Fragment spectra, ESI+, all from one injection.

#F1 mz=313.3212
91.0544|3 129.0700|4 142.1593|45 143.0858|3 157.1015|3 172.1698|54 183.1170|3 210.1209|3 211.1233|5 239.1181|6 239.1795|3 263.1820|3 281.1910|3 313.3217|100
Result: Likely formula C19H40N2O ([M+H]+, ion C19H41N2O+). Likely class: Carboxylic acids and derivatives. Eluted at 549 s.

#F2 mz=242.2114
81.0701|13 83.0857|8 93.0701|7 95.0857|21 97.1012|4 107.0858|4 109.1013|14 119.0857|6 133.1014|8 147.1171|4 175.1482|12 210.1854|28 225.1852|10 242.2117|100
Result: Peaks explained: 225.1852 C14H25O2+, 210.1854 C13H24NO+, 175.1482 C13H19+, 109.1013 C8H13+, 95.0857 C7H11+, 81.0701 C6H9+. Composition C14H28NO2+; not identified further. Eluted at 553 s.

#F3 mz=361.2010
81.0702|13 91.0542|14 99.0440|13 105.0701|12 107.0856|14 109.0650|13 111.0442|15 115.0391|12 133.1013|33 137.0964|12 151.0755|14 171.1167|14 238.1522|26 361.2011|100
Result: Composition C21H29O5+; not identified further. Eluted at 558 s.

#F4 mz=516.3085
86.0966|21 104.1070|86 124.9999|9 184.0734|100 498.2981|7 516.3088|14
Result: lysophosphatidylcholine; LPC 18:4; C26H46NO7P; [M+H]+. Eluted at 560 s.

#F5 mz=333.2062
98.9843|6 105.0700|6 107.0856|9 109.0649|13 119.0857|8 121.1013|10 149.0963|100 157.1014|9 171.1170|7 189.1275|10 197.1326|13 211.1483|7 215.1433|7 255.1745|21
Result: Fragment formulas: 255.1745 C18H23O+, 149.0963 C10H13O+, 109.0649 C7H9O+. Composition C20H29O4+; not identified further. Eluted at 560 s.

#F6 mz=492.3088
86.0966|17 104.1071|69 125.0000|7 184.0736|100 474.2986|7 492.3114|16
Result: Assigned ions: 184.0736 C5H15NO4P+, 104.1071 C5H14NO+, 86.0966 C5H12N+. lysophosphatidylcholine; LPC 16:2; C24H46NO7P; [M+H]+. Eluted at 561 s.

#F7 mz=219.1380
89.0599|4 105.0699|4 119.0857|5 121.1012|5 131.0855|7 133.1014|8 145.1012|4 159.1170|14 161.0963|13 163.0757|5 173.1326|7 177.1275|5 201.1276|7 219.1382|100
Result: Assigned ions: 161.0963 C11H13O+, 159.1170 C12H15+, 133.1014 C10H13+. Composition C14H19O2+; not identified further. Eluted at 562 s.

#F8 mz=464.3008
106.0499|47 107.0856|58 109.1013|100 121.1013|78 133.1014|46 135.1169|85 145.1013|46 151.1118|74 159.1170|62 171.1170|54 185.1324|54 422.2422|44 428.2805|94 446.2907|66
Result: Composition C26H42NO6+; not identified further. Eluted at 563 s.

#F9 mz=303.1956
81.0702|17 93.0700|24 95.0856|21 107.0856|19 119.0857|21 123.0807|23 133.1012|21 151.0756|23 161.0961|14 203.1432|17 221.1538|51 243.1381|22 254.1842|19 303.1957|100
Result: Composition C19H27O3+; not identified further. Eluted at 568 s.

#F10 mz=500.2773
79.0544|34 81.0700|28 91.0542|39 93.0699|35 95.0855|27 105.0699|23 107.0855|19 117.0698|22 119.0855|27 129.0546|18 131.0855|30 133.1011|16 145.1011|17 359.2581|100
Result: Main product ions: 359.2581 C23H35O3+, 131.0855 C10H11+, 93.0699 C7H9+, 91.0542 C7H7+, 81.0700 C6H9+, 79.0544 C6H7+. Level 3: LPE 20:5 | C25H42NO7P | [M+H]+. Eluted at 569 s.

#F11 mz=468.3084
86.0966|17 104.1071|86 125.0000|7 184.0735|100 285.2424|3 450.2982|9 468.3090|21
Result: Assigned ions: 184.0735 C5H15NO4P+, 104.1071 C5H14NO+, 86.0966 C5H12N+. LPC 14:0, C22H46NO7P, [M+H]+; lysophosphatidylcholine by its class-specific fragments. Eluted at 571 s.

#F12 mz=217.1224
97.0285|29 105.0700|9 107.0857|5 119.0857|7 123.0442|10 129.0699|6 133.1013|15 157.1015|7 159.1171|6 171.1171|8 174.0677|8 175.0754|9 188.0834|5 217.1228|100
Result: Composition C14H17O2+; not identified further. Eluted at 575 s.

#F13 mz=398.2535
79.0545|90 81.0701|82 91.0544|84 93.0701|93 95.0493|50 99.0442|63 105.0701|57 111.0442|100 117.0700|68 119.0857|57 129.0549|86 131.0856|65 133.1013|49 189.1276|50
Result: Fragments: 129.0549 C6H9O3+, 111.0442 C6H7O2+, 93.0701 C7H9+, 91.0544 C7H7+, 81.0701 C6H9+, 79.0545 C6H7+. Likely formula C21H32O6 ([M+NH4]+, ion C21H36NO6+). Eluted at 576 s.

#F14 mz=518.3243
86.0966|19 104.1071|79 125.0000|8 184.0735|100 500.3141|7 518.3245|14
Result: lysophosphatidylcholine; LPC 18:3; C26H48NO7P; [M+H]+. Eluted at 577 s.

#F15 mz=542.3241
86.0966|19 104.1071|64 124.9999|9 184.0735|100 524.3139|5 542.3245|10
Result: Lipid: LPC 20:5 (C28H48NO7P, [M+H]+). Eluted at 578 s.

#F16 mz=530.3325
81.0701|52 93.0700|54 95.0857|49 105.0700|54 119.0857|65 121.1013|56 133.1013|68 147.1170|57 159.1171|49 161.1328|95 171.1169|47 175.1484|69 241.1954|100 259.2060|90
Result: Likely formula C27H44O9 ([M+NH4]+, ion C27H48NO9+). Eluted at 579 s.

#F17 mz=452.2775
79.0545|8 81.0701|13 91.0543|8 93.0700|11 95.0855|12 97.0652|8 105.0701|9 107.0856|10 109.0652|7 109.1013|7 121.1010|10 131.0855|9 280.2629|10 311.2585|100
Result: Level 3: LPE 16:1 | C21H42NO7P | [M+H]+. Eluted at 580 s.

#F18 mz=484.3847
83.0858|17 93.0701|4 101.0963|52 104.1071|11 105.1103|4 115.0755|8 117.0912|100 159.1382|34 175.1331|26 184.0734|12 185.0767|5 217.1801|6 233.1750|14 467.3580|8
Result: Likely formula C24H50O8 ([M+NH4]+, ion C24H54NO8+). Likely class: Organooxygen compounds. Eluted at 583 s.
Ranked candidates for C24H50O8 [M+NH4]+: 20% CCCOC(C)COC(C)COC(C)COC(C)COC(C)COC(C)COC(C)CO; 14% CC(O)COC(C)COC(C)COC(C)COC(C)COC(C)COC(C)COC(C)C (in silico); 66% none of these

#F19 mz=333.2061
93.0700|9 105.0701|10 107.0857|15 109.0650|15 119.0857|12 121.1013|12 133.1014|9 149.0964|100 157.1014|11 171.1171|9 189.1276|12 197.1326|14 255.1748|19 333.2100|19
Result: Composition C20H29O4+; not identified further. Eluted at 585 s.

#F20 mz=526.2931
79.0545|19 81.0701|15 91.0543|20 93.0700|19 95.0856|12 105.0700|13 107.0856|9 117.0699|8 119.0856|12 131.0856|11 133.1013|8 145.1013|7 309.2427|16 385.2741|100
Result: Assigned ions: 385.2741 C25H37O3+, 93.0700 C7H9+, 91.0543 C7H7+. [M+H]+ of LPE 22:6, C27H44NO7P (rule-based lipid annotation). Eluted at 585 s.

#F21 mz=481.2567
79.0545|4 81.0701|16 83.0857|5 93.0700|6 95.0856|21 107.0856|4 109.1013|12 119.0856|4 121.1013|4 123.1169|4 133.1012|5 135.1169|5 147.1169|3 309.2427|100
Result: Lipid LPG 16:2 (C22H41O9P, [M+H]+); chains and positions are not fixed. Eluted at 586 s.

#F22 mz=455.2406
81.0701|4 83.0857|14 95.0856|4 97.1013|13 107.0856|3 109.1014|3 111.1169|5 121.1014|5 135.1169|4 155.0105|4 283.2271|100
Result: Main product ions: 283.2271 C17H31O3+, 111.1169 C8H15+, 97.1013 C7H13+, 83.0857 C6H11+. Lipid LPG 14:1 (C20H39O9P, [M+H]+); chains and positions are not fixed. Eluted at 590 s.

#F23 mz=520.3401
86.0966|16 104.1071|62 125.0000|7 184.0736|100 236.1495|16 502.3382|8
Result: Main product ions: 184.0736 C5H15NO4P+, 104.1071 C5H14NO+, 86.0966 C5H12N+. Level 3: LPC 18:2 | C26H50NO7P | [M+H]+. Eluted at 593 s.

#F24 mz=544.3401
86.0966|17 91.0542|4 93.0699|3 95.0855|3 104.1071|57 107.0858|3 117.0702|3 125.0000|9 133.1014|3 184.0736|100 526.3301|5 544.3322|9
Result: Fragment formulas: 184.0736 C5H15NO4P+, 125.0000 C2H6O4P+, 104.1071 C5H14NO+, 86.0966 C5H12N+. [M+H]+ of LPC 20:4, C28H50NO7P (rule-based lipid annotation). Eluted at 594 s.

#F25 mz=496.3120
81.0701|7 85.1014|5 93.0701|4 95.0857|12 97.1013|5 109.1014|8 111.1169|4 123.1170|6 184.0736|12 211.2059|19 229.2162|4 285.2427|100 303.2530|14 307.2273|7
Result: Peaks explained: 303.2530 C17H35O4+, 285.2427 C17H33O3+, 211.2059 C14H27O+. Likely formula C23H42O10 ([M+NH4]+, ion C23H46NO10+). Likely class: Fatty Acyls. Eluted at 595 s.

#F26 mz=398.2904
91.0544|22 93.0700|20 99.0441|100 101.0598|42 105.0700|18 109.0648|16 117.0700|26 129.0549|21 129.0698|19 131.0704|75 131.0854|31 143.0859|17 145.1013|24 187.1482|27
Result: Composition C22H40NO5+; not identified further. Likely class: Fatty Acyls. Eluted at 595 s.

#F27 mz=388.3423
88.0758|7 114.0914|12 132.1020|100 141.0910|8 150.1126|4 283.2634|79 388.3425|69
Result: Composition C22H46NO4+; not identified further. Likely class: Fatty Acyls. Eluted at 596 s.

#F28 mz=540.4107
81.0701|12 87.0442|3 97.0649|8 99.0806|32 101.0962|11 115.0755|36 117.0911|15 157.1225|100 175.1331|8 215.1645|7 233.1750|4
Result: Likely formula C27H54O9 ([M+NH4]+, ion C27H58NO9+). Likely class: Organooxygen compounds. Eluted at 597 s.
Ranked candidates for C27H54O9 [M+NH4]+: 20% C=CCOCC(C)OCC(C)OCC(C)OCC(C)OCC(C)OCC(C)OCC(C)OCC(C)O (in silico); 80% none of these

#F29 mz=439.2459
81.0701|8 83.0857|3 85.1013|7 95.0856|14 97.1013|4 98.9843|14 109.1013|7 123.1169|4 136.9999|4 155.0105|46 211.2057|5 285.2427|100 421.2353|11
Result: Composition C20H40O8P+; not identified further. Likely class: Glycerophospholipids. Eluted at 598 s.

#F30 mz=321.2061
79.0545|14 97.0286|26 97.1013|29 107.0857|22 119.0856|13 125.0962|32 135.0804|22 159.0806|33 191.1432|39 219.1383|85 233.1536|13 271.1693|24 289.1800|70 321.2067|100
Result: Composition C19H29O4+; not identified further. Eluted at 601 s.

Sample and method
Source given for the study: Ocean Environmental Samples
Instrument: Q Exactive
Study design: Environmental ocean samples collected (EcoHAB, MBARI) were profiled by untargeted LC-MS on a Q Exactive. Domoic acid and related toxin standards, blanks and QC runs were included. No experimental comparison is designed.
Method: Q Exactive
Data set: 220420 EcoHABMBARI0421 EnvMetabOrbi
